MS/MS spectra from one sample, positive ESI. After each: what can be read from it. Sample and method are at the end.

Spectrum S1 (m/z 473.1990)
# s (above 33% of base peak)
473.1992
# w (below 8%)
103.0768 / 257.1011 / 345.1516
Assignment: Ion C20H34NaO11+, likely [M+Na]+ of C20H34O11; structure open. Likely class: Carboxylic acids and derivatives. Another ion of the same compound would help confirm this. Eluted at 3.3 min.
Fragment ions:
- 345.1516 = C14H26NaO8+
- 473.1992 = precursor

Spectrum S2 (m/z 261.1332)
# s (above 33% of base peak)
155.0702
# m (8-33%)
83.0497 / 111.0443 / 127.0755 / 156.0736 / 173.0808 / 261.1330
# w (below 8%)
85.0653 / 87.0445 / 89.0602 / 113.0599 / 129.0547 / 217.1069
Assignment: Composition C12H21O6+; not identified further. May be an in-source fragment. Eluted at 3.4 min.
Fragment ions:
- 83.0497 = C5H7O+
- 89.0602 = C4H9O2+
- 111.0443 = C6H7O2+
- 127.0755 = C7H11O2+
- 129.0547 = C6H9O3+
- 217.1069 = C10H17O5+ (C2H4O lost)
- 261.1330 = precursor

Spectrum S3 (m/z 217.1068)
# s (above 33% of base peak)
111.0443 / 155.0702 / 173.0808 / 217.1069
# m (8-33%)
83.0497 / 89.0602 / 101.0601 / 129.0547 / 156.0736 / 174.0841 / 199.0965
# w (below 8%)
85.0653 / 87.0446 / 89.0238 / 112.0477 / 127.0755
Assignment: Composition C10H17O5+; not identified further. May be an in-source fragment. Eluted at 3.3 min.
Fragment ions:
- 83.0497 = C5H7O+
- 87.0446 = C4H7O2+
- 89.0602 = C4H9O2+
- 101.0601 = C5H9O2+
- 111.0443 = C6H7O2+
- 127.0755 = C7H11O2+ (C3H6O3 lost)
- 129.0547 = C6H9O3+ (C4H8O2 lost)
- 199.0965 = C10H15O4+ (H2O lost)
- 217.1069 = precursor

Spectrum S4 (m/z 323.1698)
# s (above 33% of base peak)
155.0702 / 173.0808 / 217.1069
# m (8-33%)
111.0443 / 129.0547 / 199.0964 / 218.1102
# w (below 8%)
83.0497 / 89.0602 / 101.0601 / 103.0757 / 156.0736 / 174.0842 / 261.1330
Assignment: Composition C14H27O8+; not identified further. Likely class: Fatty Acyls. Eluted at 3.3 min.
Fragment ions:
- 83.0497 = C5H7O+
- 89.0602 = C4H9O2+
- 101.0601 = C5H9O2+
- 103.0757 = C5H11O2+
- 111.0443 = C6H7O2+
- 129.0547 = C6H9O3+
- 217.1069 = C10H17O5+
- 261.1330 = C12H21O6+ (C2H6O2 lost)

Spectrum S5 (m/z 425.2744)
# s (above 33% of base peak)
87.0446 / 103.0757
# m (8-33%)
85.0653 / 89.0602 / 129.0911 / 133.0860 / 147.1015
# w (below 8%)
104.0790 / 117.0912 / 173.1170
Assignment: Ion C20H41O9+, likely [M+H]+ of C20H40O9; structure open. Likely class: Organooxygen compounds. Eluted at 3.3 min.
Candidates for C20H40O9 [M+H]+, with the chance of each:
- C=CCOCCOCCOCCOCCOCCOCCOCCOCCOC: 47%
- C=C(C)OCCOCCOCCOCCOCCOCCOCCOCCOC (in silico): 3%
- not listed: 50%
Fragment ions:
- 85.0653 = C5H9O+
- 87.0446 = C4H7O2+
- 89.0602 = C4H9O2+
- 103.0757 = C5H11O2+
- 117.0912 = C6H13O2+
- 129.0911 = C7H13O2+
- 147.1015 = C7H15O3+
- 173.1170 = C9H17O3+

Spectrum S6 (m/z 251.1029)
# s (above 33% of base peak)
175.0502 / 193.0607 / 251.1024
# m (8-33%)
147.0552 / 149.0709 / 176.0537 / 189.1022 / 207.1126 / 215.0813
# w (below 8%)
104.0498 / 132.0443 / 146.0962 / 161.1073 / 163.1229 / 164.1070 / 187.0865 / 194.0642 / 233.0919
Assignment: Ion C12H15N2O4+, likely [M+H]+ of C12H14N2O4; structure open. Eluted at 3.3 min.
Fragment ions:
- 104.0498 = C7H6N+
- 147.0552 = C8H7N2O+
- 149.0709 = C8H9N2O+
- 161.1073 = C10H13N2+ (C2H2O4 lost)
- 163.1229 = C10H15N2+ (C2O4 lost)
- 164.1070 = C10H14NO+ (C2HNO3 lost)
- 175.0502 = C9H7N2O2+ (C3H8O2 lost)
- 187.0865 = C11H11N2O+ (CH2O2 + H2O lost)
- 189.1022 = C11H13N2O+ (CH2O3 lost)
- 193.0607 = C9H9N2O3+ (C3H6O lost)
- 207.1126 = C11H15N2O2+ (CO2 lost)
- 215.0813 = C12H11N2O2+ (2 H2O lost)
- 233.0919 = C12H13N2O3+ (H2O lost)
- 251.1024 = precursor

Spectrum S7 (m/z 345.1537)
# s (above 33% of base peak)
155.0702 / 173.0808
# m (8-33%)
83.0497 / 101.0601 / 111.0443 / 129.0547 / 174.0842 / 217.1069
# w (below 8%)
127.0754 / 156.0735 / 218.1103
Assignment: Composition C16H25O8+; not identified further. Eluted at 3.4 min.
Fragment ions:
- 83.0497 = C5H7O+
- 101.0601 = C5H9O2+
- 111.0443 = C6H7O2+
- 129.0547 = C6H9O3+
- 217.1069 = C10H17O5+

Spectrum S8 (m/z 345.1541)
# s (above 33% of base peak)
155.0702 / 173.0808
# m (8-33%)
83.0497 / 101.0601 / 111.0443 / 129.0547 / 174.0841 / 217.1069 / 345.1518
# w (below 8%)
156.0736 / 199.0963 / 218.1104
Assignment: Composition C16H25O8+; not identified further. Eluted at 3.2 min.
Fragment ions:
- 83.0497 = C5H7O+
- 101.0601 = C5H9O2+
- 111.0443 = C6H7O2+
- 129.0547 = C6H9O3+
- 217.1069 = C10H17O5+
- 345.1518 = precursor

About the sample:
Sample origin: Homo sapiens
Instrument: Q Exactive
Study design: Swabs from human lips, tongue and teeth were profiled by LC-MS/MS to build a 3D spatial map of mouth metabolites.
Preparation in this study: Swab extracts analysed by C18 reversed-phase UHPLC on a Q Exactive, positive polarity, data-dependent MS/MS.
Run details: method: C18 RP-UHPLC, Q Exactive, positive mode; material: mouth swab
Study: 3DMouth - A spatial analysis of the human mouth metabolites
Keywords: Human, Swab, Mouth, Teeth
Accession: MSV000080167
